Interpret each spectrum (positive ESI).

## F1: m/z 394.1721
87.0553 (10, C3H7N2O+), 114.0914 (100, C6H12NO+), 115.0503 (11, C4H7N2O2+), 120.0808 (41, C8H10N+), 127.0506 (8, C5H7N2O2+), 130.1592 (23), 154.0869 (13, C8H12NO2+), 166.0863 (37, C9H12NO2+), 177.1024 (10, C10H13N2O+), 201.0979 (8, C7H13N4O3+), 223.1075 (15, C11H15N2O3+), 229.0934 (8, C8H13N4O4+), 281.1501 (7, C14H21N2O4+), 376.1476 (10)
Assignment: Likely formula C17H23N5O6 ([M+H]+, ion C17H24N5O6+). Estimated probability 0.95. tR 2.7 min.

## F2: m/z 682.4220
87.0442 (14, C4H7O2+), 89.0598 (100, C4H9O2+), 99.0440 (3), 101.0597 (12, C5H9O2+), 131.0706 (3), 133.0859 (72, C6H13O3+), 145.0859 (7, C7H13O3+), 177.1122 (18, C8H17O4+)
Assignment: Likely formula C29H60O16 ([M+NH4]+, ion C29H64NO16+). Estimated probability 0.79. tR 4.6 min.
Chance of each structure for C29H60O16 [M+NH4]+: OCCOCCOCCOCCOCCOCCOCCOCC(O)COCCOCCOCCOCCOCCOCCO (in silico) 9% | COC(O)COCCOCCOCCOCCOCCOCCOCCOCCOCCOCCOCCOCCOCCO 5% | OCCOCCOCCOCCOCCOCCOCC(O)CC(O)COCCOCCOCCOCCOCCOCCO (in silico) 3% | none of these 83%

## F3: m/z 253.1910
95.0856 (15, C7H11+), 96.0808 (42, C6H10N+), 99.0441 (5, C5H7O2+), 107.0856 (8, C8H11+), 109.0649 (11, C7H9O+), 114.0914 (16, C6H12NO+), 121.1012 (6, C9H13+), 123.0804 (39, C8H11O+), 163.1119 (9, C11H15O+), 175.1118 (5, C12H15O+), 235.1331 (6), 235.1698 (6), 236.1646 (100, C14H22NO2+), 253.1915 (34, C14H25N2O2+ precursor)
Assignment: Ion formula C14H25N2O2+; adduct and structure open. Estimated probability 0.97. tR 6.0 min.

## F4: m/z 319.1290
121.1011 (8, C9H13+), 188.1065 (8, C12H14NO+), 216.1021 (64, C13H14NO2+), 230.1178 (9, C14H16NO2+), 241.0982 (25, C14H13N2O2+), 255.1123 (15, C15H15N2O2+), 258.1129 (42, C15H16NO3+), 259.1075 (11, C14H15N2O3+), 273.1238 (32, C15H17N2O3+), 276.1230 (12, C15H18NO4+), 283.1074 (16, C16H15N2O3+), 301.1181 (100, C16H17N2O4+), 301.1468 (9), 319.1276 (42, C16H19N2O5+ precursor)
Assignment: Ion formula C16H19N2O5+; adduct and structure open. Estimated probability 0.98. tR 5.2 min.

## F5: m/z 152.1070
79.0545 (100, C6H7+), 81.0701 (25, C6H9+), 82.0653 (30, C5H8N+), 83.0732 (8), 83.0857 (9, C6H11+), 91.0543 (10, C7H7+), 93.0699 (9, C7H9+), 96.0808 (10, C6H10N+), 105.0700 (8, C8H9+), 107.0856 (36, C8H11+), 110.0604 (14, C6H8NO+), 124.1122 (61, C8H14N+), 135.0806 (8, C9H11O+), 152.1068 (21, C9H14NO+ precursor)
Assignment: Ion formula C9H14NO+; adduct and structure open. Estimated probability 0.99. tR 4.1 min.

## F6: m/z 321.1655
96.0443 (3), 98.0601 (5, C5H8NO+), 126.0549 (13, C6H8NO2+), 138.0550 (100, C7H8NO2+), 144.0656 (20, C6H10NO3+), 168.0656 (27, C8H10NO3+), 186.0762 (33, C8H12NO4+), 275.1013 (3), 276.1079 (37, C11H18NO7+), 303.0968 (5), 303.1335 (7)
Assignment: Ion formula C13H25N2O7+; adduct and structure open. Estimated probability 1.00. tR 1.5 min.

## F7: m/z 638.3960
87.0442 (14, C4H7O2+), 89.0598 (100, C4H9O2+), 101.0598 (14, C5H9O2+), 133.0860 (79, C6H13O3+), 145.0860 (9, C7H13O3+), 177.1123 (17, C8H17O4+), 621.3708 (5, C27H57O15+)
Assignment: Likely formula C27H56O15 ([M+NH4]+, ion C27H60NO15+). Estimated probability 0.96. tR 4.4 min.
Chance of each structure for C27H56O15 [M+NH4]+: OCCOCCOCCOCCOCCOCCOCCOCCOCCOCCOCCOCOCCOCCO 11% | OCCOCCOCCOCCOCCOCCOCC(O)COCCOCCOCCOCCOCCOCCO (in silico) 10% | none of these 79%

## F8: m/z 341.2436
81.0700 (5, C6H9+), 93.0700 (4), 95.0856 (6, C7H11+), 107.0855 (6, C8H11+), 109.1012 (10, C8H13+), 137.0961 (5, C9H13O+), 153.1386 (4, C9H17N2+), 154.1227 (100, C9H16NO+), 170.1179 (5, C9H16NO2+), 171.1493 (56, C9H19N2O+), 213.1308 (10), 305.2226 (8, C18H29N2O2+), 323.2328 (7, C18H31N2O3+), 341.2456 (4, C18H33N2O4+ precursor)
Assignment: Ion formula C18H33N2O4+; adduct and structure open. Estimated probability 0.99. tR 6.7 min.

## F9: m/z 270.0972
87.0441 (4, C4H7O2+), 97.0285 (12, C5H5O2+), 115.0391 (4), 124.0394 (100, C6H6NO2+), 129.0547 (21, C6H9O3+)
Assignment: Tentative composition C12H16NO6+. Estimated probability 0.82. tR 0.9 min.

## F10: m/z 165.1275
81.0701 (8, C6H9+), 95.0492 (100, C6H7O+), 95.0855 (5, C7H11+), 105.0699 (10, C8H9+), 107.0856 (18, C8H11+), 109.0649 (55, C7H9O+), 119.0856 (10, C9H11+), 121.1012 (7, C9H13+), 123.0804 (5, C8H11O+), 137.0962 (3, C9H13O+), 147.0805 (5), 147.1169 (19, C11H15+), 165.1275 (81, C11H17O+ precursor)
Assignment: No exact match. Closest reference: Cashmeran, CC1C(C)(C)C2=C(C(=O)CCC2)C1(C)C ([M+H]+ 207.1743), shifted by -42.0470 (-C3H6). Ion C11H17O+, neutral C11H16O. The formula is firmer than the structure. tR 6.8 min.

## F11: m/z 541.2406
120.0808 (100, C8H10N+), 132.0810 (5, C9H10N+), 177.1024 (39, C10H13N2O+), 189.1034 (5), 205.0974 (15, C11H13N2O2+), 217.0977 (7, C12H13N2O2+), 223.1080 (19, C11H15N2O3+), 262.1186 (10, C13H16N3O3+), 279.1493 (8, C18H19N2O+), 291.1455 (6, C14H19N4O3+), 319.1396 (9, C15H19N4O4+), 364.1642 (5), 421.1873 (4), 438.2139 (10, C23H28N5O4+)
Assignment: Likely formula C26H32N6O7 ([M+H]+, ion C26H33N6O7+). Estimated probability 1.00. tR 4.6 min.

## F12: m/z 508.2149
115.0503 (16, C4H7N2O2+), 120.0808 (100, C8H10N+), 133.0608 (16, C4H9N2O3+), 172.0718 (9, C6H10N3O3+), 177.1023 (15, C10H13N2O+), 180.1385 (9, C11H18NO+), 205.0974 (8, C11H13N2O2+), 217.0975 (10, C12H13N2O2+), 274.1186 (10, C14H16N3O3+), 291.1455 (17, C14H19N4O3+), 319.1404 (9, C15H19N4O4+), 348.1671 (14, C16H22N5O4+), 376.1621 (8, C17H22N5O5+), 508.2161 (7, C21H30N7O8+ precursor)
Assignment: Likely formula C21H29N7O8 ([M+H]+, ion C21H30N7O8+). Estimated probability 1.00. tR 2.4 min.
Chance of each structure for C21H29N7O8 [M+H]+: NCC(=O)NCC(=O)NCC(=O)NC(Cc1ccccc1)C(=O)NCC(=O)NCC(=O)NCC(=O)O (in silico) 7% | NCC(=O)NCC(=O)NC(Cc1ccccc1)C(=O)NCC(=O)NCC(=O)NCC(=O)NCC(=O)O (in silico) 3% | none of these 90%

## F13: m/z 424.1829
87.0556 (7, C3H7N2O+), 115.0502 (9, C4H7N2O2+), 120.0808 (100, C8H10N+), 145.0609 (8, C5H9N2O3+), 162.0913 (5, C10H12NO+), 177.1022 (14, C10H13N2O+), 190.0822 (6, C6H12N3O4+), 202.0821 (4, C7H12N3O4+), 205.0975 (8, C11H13N2O2+), 207.1129 (35, C11H15N2O2+), 235.1079 (9, C12H15N2O3+), 274.1195 (5, C14H16N3O3+), 280.1298 (5, C13H18N3O4+), 406.1747 (5)
Assignment: Likely formula C18H25N5O7 ([M+H]+, ion C18H26N5O7+). Class: Polypeptides. Estimated probability 0.97. tR 2.2 min.
Chance of each structure for C18H25N5O7 [M+H]+: NC(CO)C(=O)NC(Cc1ccccc1)C(=O)NCC(=O)NCC(=O)NCC(=O)O (in silico) 17% | none of these 83%

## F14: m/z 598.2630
114.0915 (23, C6H12NO+), 120.0809 (100, C8H10N+), 177.1024 (15, C10H13N2O+), 189.1029 (6, C11H13N2O+), 205.0979 (10, C11H13N2O2+), 217.0976 (15, C12H13N2O2+), 223.1082 (11, C11H15N2O3+), 227.1754 (9, C12H23N2O2+), 228.1598 (7, C12H22NO3+), 262.1187 (10, C13H16N3O3+), 274.1189 (6, C14H16N3O3+), 348.1670 (9, C16H22N5O4+), 376.1629 (6), 495.2379 (6)
Assignment: Likely formula C28H35N7O8 ([M+H]+, ion C28H36N7O8+). Estimated probability 0.91. tR 4.7 min.

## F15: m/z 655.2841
120.0808 (100, C8H10N+), 177.1023 (36, C10H13N2O+), 189.1021 (12, C11H13N2O+), 205.0973 (12, C11H13N2O2+), 217.0973 (17, C12H13N2O2+), 223.1078 (12, C11H15N2O3+), 229.0936 (9, C8H13N4O4+), 274.1187 (16, C14H16N3O3+), 279.1492 (8, C18H19N2O+), 291.1452 (12, C14H19N4O3+), 331.1406 (12, C16H19N4O4+), 348.1669 (15, C16H22N5O4+), 376.1619 (9, C17H22N5O5+), 562.2413 (11, C28H32N7O6+)
Assignment: Likely formula C30H38N8O9 ([M+H]+, ion C30H39N8O9+). Estimated probability 0.98. tR 4.3 min.

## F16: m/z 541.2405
120.0809 (100, C8H10N+), 132.0806 (5, C9H10N+), 166.0863 (11, C9H12NO2+), 170.1175 (7, C9H16NO2+), 172.0723 (5, C6H10N3O3+), 177.1024 (21, C10H13N2O+), 205.0975 (19, C11H13N2O2+), 217.0981 (7, C12H13N2O2+), 223.1080 (14, C11H15N2O3+), 262.1190 (13, C13H16N3O3+), 274.1190 (6, C14H16N3O3+), 291.1448 (9), 319.1406 (12, C15H19N4O4+), 438.2150 (8)
Assignment: Likely formula C26H32N6O7 ([M+H]+, ion C26H33N6O7+). Estimated probability 0.99. tR 4.1 min.

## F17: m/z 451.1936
87.0554 (4), 115.0503 (11, C4H7N2O2+), 120.0808 (100, C8H10N+), 133.0608 (4, C4H9N2O3+), 172.0718 (5, C6H10N3O3+), 177.1023 (15, C10H13N2O+), 190.0824 (4, C6H12N3O4+), 205.0974 (8, C11H13N2O2+), 217.0975 (6, C12H13N2O2+), 262.1189 (5, C13H16N3O3+), 274.1189 (5, C14H16N3O3+), 291.1452 (14, C14H19N4O3+), 319.1404 (7, C15H19N4O4+), 348.1668 (6, C16H22N5O4+)
Assignment: Likely formula C19H26N6O7 ([M+H]+, ion C19H27N6O7+). Estimated probability 1.00. tR 2.4 min.
Chance of each structure for C19H26N6O7 [M+H]+: NCC(=O)NCC(=O)NCC(=O)NC(Cc1ccccc1)C(=O)NCC(=O)NCC(=O)O 14% | NC(Cc1ccccc1)C(=O)NCC(=O)NCC(=O)NCC(=O)NCC(=O)NCC(=O)O 4% | none of these 82%

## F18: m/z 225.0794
77.0058 (53, C2H5OS+), 89.0234 (100, C3H5O3+), 93.0006 (10, C2H5O2S+), 99.0441 (7, C5H7O2+), 109.0649 (8, C7H9O+), 119.0856 (6), 121.0319 (64, C4H9O2S+), 139.0424 (21, C4H11O3S+), 147.0804 (6), 149.0963 (9), 161.0962 (6), 165.0911 (18), 183.0323 (60, C5H11O5S+), 207.1012 (19)
Assignment: Likely formula C8H16O5S ([M+H]+, ion C8H17O5S+). Estimated probability 0.93. tR 3.5 min.

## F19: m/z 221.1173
99.0442 (30), 105.0700 (32, C8H9+), 107.0856 (34, C8H11+), 119.0856 (37, C9H11+), 133.1013 (41, C10H13+), 157.1015 (37, C12H13+), 161.0963 (100, C11H13O+), 163.0755 (40, C10H11O2+), 163.1119 (36, C11H15O+), 175.1119 (81, C12H15O+), 179.1068 (40, C11H15O2+), 203.1067 (75, C13H15O2+), 203.1432 (42), 221.1174 (89, C13H17O3+ precursor)
Assignment: Level 3: related to the [M+H]+ ion of Eremofortin B, CC(C)=C1CC2(C)C(=CC1=O)C1OC1C(O)C2C, with -C2H4 (-28.0313 Da). That gives C13H16O3 ([M+H]+). The scaffold is a hypothesis. tR 6.3 min.

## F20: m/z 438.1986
87.0554 (7, C3H7N2O+), 101.0710 (22, C4H9N2O+), 114.0914 (100, C6H12NO+), 120.0808 (28, C8H10N+), 129.0659 (30, C5H9N2O2+), 130.1592 (11, C8H20N+), 144.0806 (4, C10H10N+), 162.0915 (10, C10H12NO+), 204.0980 (10, C7H14N3O4+), 207.1130 (86, C11H15N2O2+), 235.1079 (23, C12H15N2O3+), 292.1294 (30, C14H18N3O4+), 307.1285 (5, C15H19N2O5+), 325.1396 (9, C15H21N2O6+)
Assignment: Likely formula C19H27N5O7 ([M+H]+, ion C19H28N5O7+). Estimated probability 0.97. tR 2.6 min.
Chance of each structure for C19H27N5O7 [M+H]+: CC(NC(=O)CNC(=O)C(Cc1ccccc1)NC(=O)C(N)CO)C(=O)NCC(=O)O (in silico) 16% | none of these 84%

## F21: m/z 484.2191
120.0808 (100, C8H10N+), 166.0863 (4, C9H12NO2+), 177.1024 (37, C10H13N2O+), 205.0973 (33, C11H13N2O2+), 223.1080 (15, C11H15N2O3+), 262.1188 (23, C13H16N3O3+), 280.1294 (3, C13H18N3O4+), 381.1924 (11, C21H25N4O3+)
Assignment: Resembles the [M+H]+ spectrum of PheGlyGlyPhe (NC(Cc1ccccc1)C(=O)NCC(=O)NCC(=O)NC(Cc1ccccc1)C(=O)O, m/z 427.1976); the precursor differs by +C2H3NO. Likely C24H29N5O6, observed as [M+H]+. The formula is firmer than the structure. tR 4.3 min.

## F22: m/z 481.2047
87.0554 (3), 115.0503 (9, C4H7N2O2+), 120.0809 (100, C8H10N+), 133.0608 (7, C4H9N2O3+), 145.0608 (5, C5H9N2O3+), 177.1023 (10, C10H13N2O+), 190.0826 (5, C6H12N3O4+), 205.0974 (12, C11H13N2O2+), 207.1131 (5, C11H15N2O2+), 246.1241 (3), 274.1187 (11, C14H16N3O3+), 331.1411 (3), 337.1511 (7, C15H21N4O5+), 349.1513 (4, C16H21N4O5+)
Assignment: Likely formula C20H28N6O8 ([M+H]+, ion C20H29N6O8+). Estimated probability 1.00. tR 2.2 min.

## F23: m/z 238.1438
79.0544 (8, C6H7+), 97.0649 (19, C6H9O+), 98.0601 (28, C5H8NO+), 109.0650 (12, C7H9O+), 110.0601 (52, C6H8NO+), 115.0754 (11, C6H11O2+), 141.0909 (16, C8H13O2+), 166.1226 (25, C10H16NO+), 176.1071 (48, C11H14NO+), 178.1207 (6), 194.1176 (14, C11H16NO2+), 220.1030 (7), 220.1339 (7, C13H18NO2+), 238.1439 (100, C13H20NO3+ precursor)
Assignment: Ion formula C13H20NO3+; adduct and structure open. Estimated probability 0.99. tR 4.8 min.

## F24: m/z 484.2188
120.0809 (100, C8H10N+), 166.0864 (60, C9H12NO2+), 177.1024 (60, C10H13N2O+), 189.1037 (6), 205.0982 (17, C11H13N2O2+), 223.1087 (12, C11H15N2O3+), 262.1190 (10, C13H16N3O3+), 280.1290 (12, C13H18N3O4+), 291.1462 (6), 319.1418 (7), 403.1828 (6), 431.1769 (7), 449.1931 (10), 466.2108 (7)
Assignment: Likely formula C24H29N5O6 ([M+H]+, ion C24H30N5O6+). Class: Polypeptides. Estimated probability 0.95. tR 4.8 min.
Chance of each structure for C24H29N5O6 [M+H]+: NC(Cc1ccccc1)C(=O)NCC(=O)NCC(=O)NC(Cc1ccccc1)C(=O)NCC(=O)O (in silico) 13% | none of these 87%

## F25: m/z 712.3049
89.0598 (7, C4H9O2+), 120.0808 (100, C8H10N+), 177.1021 (15, C10H13N2O+), 189.1020 (9, C11H13N2O+), 205.0974 (8, C11H13N2O2+), 217.0974 (15, C12H13N2O2+), 223.1079 (8, C11H15N2O3+), 229.0937 (7), 274.1187 (15, C14H16N3O3+), 291.1452 (8, C14H19N4O3+), 331.1404 (10, C16H19N4O4+), 348.1668 (10, C16H22N5O4+), 472.1942 (8), 619.2624 (8, C30H35N8O7+)
Assignment: Likely formula C32H41N9O10 ([M+H]+, ion C32H42N9O10+). Estimated probability 0.97. tR 4.3 min.

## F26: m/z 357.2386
79.0545 (3), 97.1013 (6, C7H13+), 107.0856 (13, C8H11+), 124.1123 (5, C8H14N+), 125.0962 (11, C8H13O+), 135.0805 (11, C9H11O+), 142.1228 (6, C8H16NO+), 152.1071 (10, C9H14NO+), 153.0912 (10, C9H13O2+), 169.1337 (12, C9H17N2O+), 170.1177 (100, C9H16NO2+), 187.1443 (19, C9H19N2O2+), 188.1285 (3), 254.2117 (6, C15H28NO2+)
Assignment: Likely formula C18H32N2O5 ([M+H]+, ion C18H33N2O5+). Estimated probability 0.92. tR 6.5 min.
Chance of each structure for C18H32N2O5 [M+H]+: NC(=O)CCCCCCCC(=O)NC(=O)CCCCCCCC(=O)O (in silico) 19% | none of these 81%

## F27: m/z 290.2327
93.0699 (13, C7H9+), 105.0699 (13, C8H9+), 107.0856 (14, C8H11+), 119.0856 (21, C9H11+), 121.1012 (45, C9H13+), 154.1227 (21, C9H16NO+), 161.1326 (100, C12H17+), 179.1431 (22, C12H19O+), 195.1017 (24), 201.1638 (14, C15H21+), 219.1745 (23, C15H23O+), 237.1123 (46), 255.1230 (30), 258.1703 (12)
Assignment: Ion formula C15H32NO4+; adduct and structure open. Estimated probability 0.97. tR 4.4 min.

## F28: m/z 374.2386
86.0966 (19), 87.0442 (12, C4H7O2+), 89.0598 (100, C4H9O2+), 101.0598 (38, C5H9O2+), 133.0860 (58, C6H13O3+), 145.0860 (39, C7H13O3+), 154.0863 (18, C8H12NO2+), 172.0968 (14, C8H14NO3+), 186.1125 (21, C9H16NO3+), 293.1026 (13), 321.0972 (14), 339.1081 (21), 357.2119 (46, C15H33O9+), 374.2367 (18, C15H36NO9+ precursor)
Assignment: Ion formula C15H36NO9+; adduct and structure open. Class: Glycerolipids. Estimated probability 1.00. tR 3.1 min.

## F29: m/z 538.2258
115.0502 (16, C4H7N2O2+), 120.0808 (100, C8H10N+), 177.1027 (9, C10H13N2O+), 184.0722 (10, C7H10N3O3+), 189.1027 (10, C11H13N2O+), 202.0821 (15, C7H12N3O4+), 205.0976 (13, C11H13N2O2+), 207.1127 (15, C11H15N2O2+), 217.0963 (7), 274.1197 (8, C14H16N3O3+), 286.1182 (7, C15H16N3O3+), 303.1449 (14), 331.1395 (7), 337.1504 (10)
Assignment: Likely formula C22H31N7O9 ([M+H]+, ion C22H32N7O9+). Class: Polypeptides. Estimated probability 1.00. tR 2.3 min.
Chance of each structure for C22H31N7O9 [M+H]+: NCC(=O)NCC(=O)NC(CO)C(=O)NC(Cc1ccccc1)C(=O)NCC(=O)NCC(=O)NCC(=O)O (in silico) 10% | none of these 90%

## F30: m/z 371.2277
87.0442 (5, C4H7O2+), 89.0598 (100, C4H9O2+), 133.0860 (58, C6H13O3+), 177.1123 (12, C8H17O4+), 371.2326 (3)
Assignment: Ion formula C16H35O9+; adduct and structure open. Estimated probability 0.99. tR 3.6 min.

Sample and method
Source given for the study: environmental samples
MS platform: Q Exactive
Study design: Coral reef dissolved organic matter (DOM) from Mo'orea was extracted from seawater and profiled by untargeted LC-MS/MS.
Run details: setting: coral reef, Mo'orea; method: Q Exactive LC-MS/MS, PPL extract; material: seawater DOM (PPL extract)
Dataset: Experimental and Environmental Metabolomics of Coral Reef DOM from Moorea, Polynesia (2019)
